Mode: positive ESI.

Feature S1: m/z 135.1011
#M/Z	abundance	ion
57.034	0.02
59.050	0.03
69.034	0.07	C4H5O+ (loss of C2H10O2)
73.065	1.00	C4H9O+ (loss of C2H6O2)
89.060	0.19	C4H9O2+ (loss of C2H6O)
117.091	0.02
Result: Composition C6H15O3+; not identified further. Class: Organooxygen compounds. Observed at 683 s.

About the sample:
The study covers: Bacteria, Fungi
Mass spectrometer: Q Exactive Plus
Preparation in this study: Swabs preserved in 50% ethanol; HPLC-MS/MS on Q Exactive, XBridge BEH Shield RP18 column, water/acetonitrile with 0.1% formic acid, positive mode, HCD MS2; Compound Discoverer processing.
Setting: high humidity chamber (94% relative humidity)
Material: building material coupon swab
Title: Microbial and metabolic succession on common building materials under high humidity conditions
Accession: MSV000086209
